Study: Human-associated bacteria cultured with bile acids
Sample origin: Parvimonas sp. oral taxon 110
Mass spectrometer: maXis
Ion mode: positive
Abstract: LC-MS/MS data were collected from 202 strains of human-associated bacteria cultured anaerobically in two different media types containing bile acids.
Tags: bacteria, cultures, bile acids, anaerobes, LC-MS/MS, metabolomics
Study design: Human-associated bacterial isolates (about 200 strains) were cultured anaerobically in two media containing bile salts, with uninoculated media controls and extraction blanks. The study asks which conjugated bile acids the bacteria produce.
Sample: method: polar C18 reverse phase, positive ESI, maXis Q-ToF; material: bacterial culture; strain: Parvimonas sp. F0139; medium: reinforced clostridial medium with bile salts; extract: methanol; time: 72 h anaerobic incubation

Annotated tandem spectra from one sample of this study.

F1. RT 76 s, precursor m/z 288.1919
84.046   8, 84.081   31 [C5H10N+], 86.097   100 [C5H12N+], 87.098   7, 95.060   4 [C5H7N2+], 110.072   12 [C5H8N3+], 112.088   7 [C5H10N3+], 115.088   5, 116.072   12, 120.079   7, 129.105   10, 130.086   3, 133.061   5 [C4H9N2O3+], 140.029   3, 141.101   4 [C7H13N2O+], 142.962   3, 143.118   7 [C7H15N2O+], 152.051   4, 164.068   3, 169.116   4, 175.115   7, 176.039   4, 181.098   4, 185.168   6, 189.140   4, 208.111   4, 209.139   4, 213.057   3, 214.126   5, 215.142   10, 230.059   3, 230.107   4, 240.146   3, 253.083   3, 267.190   3
Likely formula C13H25N3O4 ([M+H]+, ion C13H26N3O4+). Likely class: Carboxylic acids and derivatives. Confidence 0.93.
Structure candidates for C13H25N3O4 [M+H]+, most likely first: Leu-Gly-Val, CC(C)CC(N)C(=O)NCC(=O)NC(C(=O)O)C(C)C, p=0.22 | Gly-Ile-Val, CCC(C)C(NC(=O)CN)C(=O)NC(C(=O)O)C(C)C, p=0.06 | Ile-Gly-Val, CCC(C)C(N)C(=O)NCC(=O)NC(C(=O)O)C(C)C, p=0.04 | not listed, p=0.68

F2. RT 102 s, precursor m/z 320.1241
84.044   6 [C4H6NO+], 84.081   15 [C5H10N+], 85.044   7, 86.061   12 [C4H8NO+], 86.098   15, 87.103   8, 96.074   6, 102.055   7 [C4H8NO2+], 110.071   31 [C5H8N3+], 129.102   17 [C6H13N2O+], 130.065   24 [C9H8N+], 132.080   43 [C9H10N+], 132.104   12, 136.094   10, 140.068   8, 144.082   29, 145.084   7, 159.092   100 [C10H11N2+], 160.076   7 [C10H10NO+], 166.077   6, 167.122   6, 168.091   6, 170.060   23 [C11H8NO+], 171.041   9 [C6H7N2O4+], 171.059   10, 173.130   15, 175.118   11, 183.148   6, 201.120   12, 203.053   6, 241.112   7, 244.164   8, 268.060   6, 291.068   6, 303.103   19, 305.117   6
Likely formula C15H17N3O5 ([M+H]+, ion C15H18N3O5+). Likely class: Carboxylic acids and derivatives. Confidence 0.96.
Structure candidates for C15H17N3O5 [M+H]+, most likely first: Tryptophyl-Aspartate, NC(Cc1c[nH]c2ccccc12)C(=O)NC(CC(=O)O)C(=O)O, p=0.43 | aspartyltryptophan, NC(CC(=O)O)C(=O)NC(Cc1c[nH]c2ccccc12)C(=O)O, p=0.04 | not listed, p=0.53

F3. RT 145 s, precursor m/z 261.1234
84.081   5, 91.055   10 [C7H7+], 96.046   3, 98.060   28 [C5H8NO+], 103.054   9, 107.049   90 [C7H7O+], 108.052   9, 113.070   11 [C5H9N2O+], 116.071   24, 119.049   11 [C8H7O+], 120.081   81, 129.104   4, 136.076   100 [C8H10NO+], 137.079   8, 147.044   6 [C9H7O2+], 154.074   31 [C7H10N2O2+•], 155.081   31 [C7H11N2O2+], 188.108   9 [C12H14NO+], 233.128   4 [C13H17N2O2+], 261.124   17 [C14H17N2O3+ precursor]
C14H16N2O3, [M+H]+: cyclo(tyrosyl-prolyl) or an isomer (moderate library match). c1cc(CC2N=C(O)C3CCCN3C2=O)ccc1O. Compound class: Organic acids and derivatives / Carboxylic acids and derivatives.

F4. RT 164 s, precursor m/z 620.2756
86.097   11 [C5H12N+], 116.071   20 [C5H10NO2+], 120.081   13 [C8H10N+], 129.102   8 [C6H13N2O+], 167.081   9 [C8H11N2O2+], 183.149   6 [C10H19N2O+], 185.092   18 [C8H13N2O3+], 211.145   8, 215.140   38 [C10H19N2O3+], 217.133   100 [C13H17N2O+], 218.137   18, 233.096   30, 242.148   6, 245.128   68 [C14H17N2O2+], 246.135   7 [C12H16N5O+], 261.091   27, 263.141   26, 308.197   6 [C16H26N3O3+], 331.949   6, 340.135   8, 351.960   9, 358.144   6 [C15H24N3O5S+], 360.192   25, 391.240   8, 393.972   17, 409.246   6, 413.977   9, 415.974   11, 455.987   8, 475.995   21, 477.990   33, 537.303   7, 540.005   66, 541.014   7, 558.016   26, 559.026   6
Likely formula C29H41N5O8S ([M+H]+, ion C29H42N5O8S+). Likely class: Polypeptides. Confidence 0.95.
Structure candidates for C29H41N5O8S [M+H]+, most likely first: CSCCC(NC(=O)C(N)CCC(=O)O)C(=O)N1CCCC1C(=O)NC(Cc1ccccc1)C(=O)N1CCCC1C(=O)O (in silico), p=0.12 | CSCCC(N)C(=O)NC(CCC(=O)O)C(=O)N1CCCC1C(=O)NC(Cc1ccccc1)C(=O)N1CCCC1C(=O)O (in silico), p=0.03 | not listed, p=0.85
